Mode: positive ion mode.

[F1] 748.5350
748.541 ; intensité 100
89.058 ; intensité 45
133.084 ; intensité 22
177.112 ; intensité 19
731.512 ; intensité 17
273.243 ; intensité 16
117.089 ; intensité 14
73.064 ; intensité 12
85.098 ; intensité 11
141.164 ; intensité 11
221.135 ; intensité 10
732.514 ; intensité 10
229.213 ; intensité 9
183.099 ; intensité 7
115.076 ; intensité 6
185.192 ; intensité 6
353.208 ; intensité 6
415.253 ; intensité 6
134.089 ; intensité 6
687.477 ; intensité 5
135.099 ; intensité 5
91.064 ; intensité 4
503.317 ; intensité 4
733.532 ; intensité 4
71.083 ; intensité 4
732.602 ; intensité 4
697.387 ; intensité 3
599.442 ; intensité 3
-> The ion is C36H78NO14+. Class: Organooxygen compounds. It comes off at 2.3 min.
Assigned peaks: 748.541: C36H78NO14+ (precursor); 732.514: C35H74NO14+ (CH4 lost); 731.512: C36H75O14+ (NH3 lost); 415.253: C18H39O10+; 353.208: C23H29O3+; 273.243: C16H33O3+; 221.135: C10H21O5+; 177.112: C8H17O4+; 141.164: C10H21+; 133.084: C6H13O3+; 115.076: C6H11O2+; 89.058: C4H9O2+; 73.064: C4H9O+

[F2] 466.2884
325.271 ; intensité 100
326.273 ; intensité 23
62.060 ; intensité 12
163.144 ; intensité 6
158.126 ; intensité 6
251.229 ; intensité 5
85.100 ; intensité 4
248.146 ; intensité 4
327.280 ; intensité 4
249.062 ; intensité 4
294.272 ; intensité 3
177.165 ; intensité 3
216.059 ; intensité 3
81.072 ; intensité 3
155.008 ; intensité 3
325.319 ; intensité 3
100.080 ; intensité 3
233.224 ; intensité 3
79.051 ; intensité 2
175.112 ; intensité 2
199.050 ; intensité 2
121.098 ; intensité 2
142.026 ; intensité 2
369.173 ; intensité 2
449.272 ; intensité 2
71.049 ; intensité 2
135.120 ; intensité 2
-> LPE 17:1, C22H44NO7P, [M+H]+; lysophosphatidylethanolamine by its class-specific fragments. It comes off at 2.2 min.
Assigned peaks: 325.271: C20H37O3+; 85.100: C6H13+; 62.060: C2H8NO+

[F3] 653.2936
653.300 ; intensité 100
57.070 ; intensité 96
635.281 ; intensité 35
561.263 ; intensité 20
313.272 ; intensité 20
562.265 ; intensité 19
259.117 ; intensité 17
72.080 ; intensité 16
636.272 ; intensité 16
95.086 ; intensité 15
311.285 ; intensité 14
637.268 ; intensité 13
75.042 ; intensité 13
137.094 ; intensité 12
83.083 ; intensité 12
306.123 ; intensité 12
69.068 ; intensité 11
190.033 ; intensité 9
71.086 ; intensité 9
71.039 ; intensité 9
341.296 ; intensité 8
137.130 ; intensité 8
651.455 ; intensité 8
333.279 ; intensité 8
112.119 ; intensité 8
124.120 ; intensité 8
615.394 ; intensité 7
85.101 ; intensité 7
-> Ion C34H42FN4O8+; neutral C34H41FN4O8, RDBE 16; structure open. It comes off at 2.9 min.
Assigned peaks: 653.300: C34H42FN4O8+ (precursor); 637.268: C33H38FN4O8+ (CH4 lost); 636.272: C34H39FN3O8+ (NH3 lost); 635.281: C34H40FN4O7+ (H2O lost); 95.086: C7H11+; 85.101: C6H13+; 72.080: C4H10N+; 71.086: C5H11+; 69.068: C5H9+; 57.070: C4H9+

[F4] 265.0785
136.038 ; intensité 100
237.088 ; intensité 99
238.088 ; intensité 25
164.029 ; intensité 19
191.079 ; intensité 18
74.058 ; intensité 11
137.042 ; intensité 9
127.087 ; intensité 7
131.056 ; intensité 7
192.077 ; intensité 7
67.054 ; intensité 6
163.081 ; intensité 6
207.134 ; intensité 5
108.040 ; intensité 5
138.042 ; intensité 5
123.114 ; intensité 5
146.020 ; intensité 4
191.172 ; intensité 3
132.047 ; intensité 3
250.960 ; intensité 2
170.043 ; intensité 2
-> The ion is C12H13N2O5+. It comes off at 2.7 min.
Ranked candidates: 0.07 CC1OC(=O)C1NC(=O)c1cccc(NC=O)c1O as [M+H]+ (in silico); 0.07 Streptomyceamide B, CC1OC(=O)c2cccc(NC=O)c2OC(=O)C1N as [M+H]+; 0.06 N-(3-formamido-2-hydroxybenzoyl)-l-threonine, CC(O)C(NC(=O)c1cccc(NC=O)c1O)C(=O)O as [M+H-H2O]+; 0.06 CC1OC(c2cccc(NC=O)c2O)=NC1C(=O)O as [M+H]+ (in silico); 0.74 not listed
Assigned peaks: 237.088: C11H13N2O4+ (CO lost); 191.079: C10H11N2O2+ (C2H2O3 lost); 136.038: C7H6NO2+; 67.054: C5H7+

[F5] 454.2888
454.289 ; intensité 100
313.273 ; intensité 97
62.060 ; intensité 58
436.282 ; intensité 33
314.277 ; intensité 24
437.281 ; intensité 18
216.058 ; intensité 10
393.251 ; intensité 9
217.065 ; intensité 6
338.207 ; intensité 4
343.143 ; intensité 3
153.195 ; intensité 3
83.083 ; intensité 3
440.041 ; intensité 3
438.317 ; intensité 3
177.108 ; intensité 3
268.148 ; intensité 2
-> Lipid: LPE 16:0 (C21H44NO7P, [M+H]+). It comes off at 2.2 min.
Assigned peaks: 454.289: C21H45NO7P+ (precursor); 436.282: C21H43NO6P+ (H2O lost); 338.207: C15H33NO5P+; 313.273: C19H37O3+; 62.060: C2H8NO+

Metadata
Species: Antarctic bacteria
Mass spectrometer: Agilent QTOF
Treatment: sodium nitroprusside (SNP)
Medium: ISP4
Dataset: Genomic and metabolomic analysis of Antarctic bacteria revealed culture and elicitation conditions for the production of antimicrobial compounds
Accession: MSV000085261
